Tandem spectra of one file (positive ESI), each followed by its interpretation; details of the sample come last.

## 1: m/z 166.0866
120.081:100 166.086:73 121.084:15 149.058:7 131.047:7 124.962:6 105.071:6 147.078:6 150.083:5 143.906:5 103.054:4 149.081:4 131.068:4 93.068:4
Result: Ion formula C9H12NO2+; adduct and structure open. (p = 1.00). Eluted at 51 s.
Peak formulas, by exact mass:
  103.054 C8H7+ (loss of CH5NO2)
  120.081 C8H10N+ (loss of CH2O2)
  166.086 C9H12NO2+ (precursor)
Structure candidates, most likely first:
  0.24 Cinnamic acid, O=C(O)C=Cc1ccccc1 as [M+NH4]+
  0.10 Phenylalanine, NC(Cc1ccccc1)C(=O)O as [M+H]+
  0.66 not listed

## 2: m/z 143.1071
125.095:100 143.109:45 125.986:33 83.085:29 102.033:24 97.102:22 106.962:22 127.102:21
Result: C8H15O2+; most likely C8H14O2 as [M+H]+. No structure assigned. (p = 0.95). Eluted at 170 s.
Peak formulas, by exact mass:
  83.085 C6H11+ (loss of C2H4O2)
  97.102 C7H13+ (loss of CH2O2)
  125.095 C8H13O+ (loss of H2O)
Structure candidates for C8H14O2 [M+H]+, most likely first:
  0.23 CCCC1CCCC(=O)O1
  0.11 6,7-dimethyloxepan-2-one, CC1CCCC(=O)OC1C
  0.10 Cyclohexylacetic acid, O=C(O)CC1CCCCC1
  0.07 gamma-Octanolactone, CCCCC1CCC(=O)O1
  0.49 not listed

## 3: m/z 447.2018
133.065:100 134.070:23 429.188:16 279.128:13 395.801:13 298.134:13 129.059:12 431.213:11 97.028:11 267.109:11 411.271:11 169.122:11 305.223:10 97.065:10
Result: Ion formula C24H31O8+; adduct and structure open. (p = 0.97). Eluted at 273 s.
Peak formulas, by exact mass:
  97.028 C5H5O2+
  97.065 C6H9O+
  133.065 C9H9O+
  169.122 C10H17O2+
  298.134 C22H18O+•

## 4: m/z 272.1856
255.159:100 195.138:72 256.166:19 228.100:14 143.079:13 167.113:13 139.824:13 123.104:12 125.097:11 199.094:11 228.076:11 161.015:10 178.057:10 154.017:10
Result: Ion formula C14H26NO4+; adduct and structure open. (p = 0.93). Eluted at 279 s.
Peak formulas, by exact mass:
  195.138 C12H19O2+ (loss of C2H7NO2)
  255.159 C14H23O4+ (loss of NH3)

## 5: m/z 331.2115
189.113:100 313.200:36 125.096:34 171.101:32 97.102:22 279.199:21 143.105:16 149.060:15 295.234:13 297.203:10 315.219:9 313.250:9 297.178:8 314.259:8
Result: Ion formula C17H31O6+; adduct and structure open. (p = 0.96). Eluted at 293 s.
Peak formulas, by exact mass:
  97.102 C7H13+
  125.096 C8H13O+
  149.060 C9H9O2+
  171.101 C9H15O3+
  189.113 C9H17O4+
  313.200 C17H29O5+ (loss of H2O)

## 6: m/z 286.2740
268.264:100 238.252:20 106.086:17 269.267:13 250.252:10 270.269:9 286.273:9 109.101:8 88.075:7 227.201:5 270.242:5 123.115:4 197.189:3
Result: Ion formula C17H36NO2+; adduct and structure open. (p = 0.98). Eluted at 324 s.
Peak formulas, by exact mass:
  88.075 C4H10NO+
  106.086 C4H12NO2+
  109.101 C8H13+
  227.201 C14H27O2+ (loss of C3H9N)
  238.252 C16H32N+ (loss of CH4O2)
  250.252 C17H32N+ (loss of 2 H2O)
  268.264 C17H34NO+ (loss of H2O)
  270.242 C16H32NO2+ (loss of CH4)
  286.273 C17H36NO2+ (precursor)

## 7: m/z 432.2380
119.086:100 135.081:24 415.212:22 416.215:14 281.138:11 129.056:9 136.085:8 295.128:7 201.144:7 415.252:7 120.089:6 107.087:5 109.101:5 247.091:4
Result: Ion formula C24H34NO6+; adduct and structure open. (p = 0.99). Eluted at 324 s.
Peak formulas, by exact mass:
  109.101 C8H13+
  119.086 C9H11+
  129.056 C6H9O3+
  135.081 C9H11O+
  281.138 C15H21O5+
  415.212 C24H31O6+ (loss of NH3)

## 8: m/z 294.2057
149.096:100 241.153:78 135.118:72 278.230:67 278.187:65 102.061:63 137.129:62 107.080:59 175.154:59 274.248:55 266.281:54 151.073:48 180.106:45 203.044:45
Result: No confident match or formula. Eluted at 359 s.

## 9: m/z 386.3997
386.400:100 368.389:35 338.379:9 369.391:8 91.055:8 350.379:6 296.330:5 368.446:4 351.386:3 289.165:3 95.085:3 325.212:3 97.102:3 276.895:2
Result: Ion formula C24H52NO2+; adduct and structure open. (p = 0.93). Eluted at 466 s.
Peak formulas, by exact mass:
  95.085 C7H11+
  97.102 C7H13+
  296.330 C20H42N+ (loss of C4H10O2)
  338.379 C23H48N+ (loss of CH4O2)
  350.379 C24H48N+ (loss of 2 H2O)
  368.389 C24H50NO+ (loss of H2O)
  386.400 C24H52NO2+ (precursor)

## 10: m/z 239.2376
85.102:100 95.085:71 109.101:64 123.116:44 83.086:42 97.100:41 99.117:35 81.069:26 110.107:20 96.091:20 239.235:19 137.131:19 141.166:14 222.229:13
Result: Ion formula C16H31O+; adduct and structure open. (p = 1.00). Eluted at 474 s.
Peak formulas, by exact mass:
  81.069 C6H9+
  83.086 C6H11+
  85.102 C6H13+
  95.085 C7H11+
  97.100 C7H13+
  99.117 C7H15+
  109.101 C8H13+
  123.116 C9H15+
  239.235 C16H31O+ (precursor)

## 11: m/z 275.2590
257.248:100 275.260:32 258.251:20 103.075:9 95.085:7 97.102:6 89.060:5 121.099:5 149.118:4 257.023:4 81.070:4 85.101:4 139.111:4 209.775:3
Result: Ion formula C16H35O3+; adduct and structure open. (p = 0.94). Eluted at 474 s.
Peak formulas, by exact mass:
  95.085 C7H11+
  97.102 C7H13+
  103.075 C5H11O2+
  149.118 C7H17O3+
  257.248 C16H33O2+ (loss of H2O)
  275.260 C16H35O3+ (precursor)

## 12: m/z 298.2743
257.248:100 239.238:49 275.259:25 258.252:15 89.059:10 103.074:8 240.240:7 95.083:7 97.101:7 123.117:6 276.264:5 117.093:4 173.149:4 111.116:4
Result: Ion formula C18H36NO2+; adduct and structure open. (p = 0.95). Eluted at 475 s.
Peak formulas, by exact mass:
  97.101 C7H13+
  103.074 C5H11O2+
  111.116 C8H15+
  123.117 C9H15+
  239.238 C16H31O+ (loss of C2H5NO)
  257.248 C16H33O2+ (loss of C2H3N)

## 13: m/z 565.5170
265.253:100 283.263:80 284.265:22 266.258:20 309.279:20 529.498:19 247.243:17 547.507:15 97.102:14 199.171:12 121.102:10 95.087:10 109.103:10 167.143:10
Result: Ion formula C36H69O4+; adduct and structure open. (p = 1.00). Eluted at 482 s.
Peak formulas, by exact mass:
  121.102 C9H13+
  167.143 C11H19O+
  247.243 C18H31+
  265.253 C18H33O+
  283.263 C18H35O2+
  309.279 C20H37O2+
  529.498 C36H65O2+ (loss of 2 H2O)
  547.507 C36H67O3+ (loss of H2O)

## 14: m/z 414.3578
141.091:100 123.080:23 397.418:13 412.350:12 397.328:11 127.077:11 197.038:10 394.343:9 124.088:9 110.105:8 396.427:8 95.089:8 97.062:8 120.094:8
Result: Ion formula C24H48NO4+; adduct and structure open. Class: Fatty Acyls. (p = 0.95). Eluted at 517 s.
Peak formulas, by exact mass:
  123.080 C8H11O+
  141.091 C8H13O2+

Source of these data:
Species: Homo sapiens
MS platform: maXis
Method: C18 reverse phase, ESI positive, maXis
Material: skin swab
Clinical group: healthy
Extract: ethanol-water (1:1)
Dataset: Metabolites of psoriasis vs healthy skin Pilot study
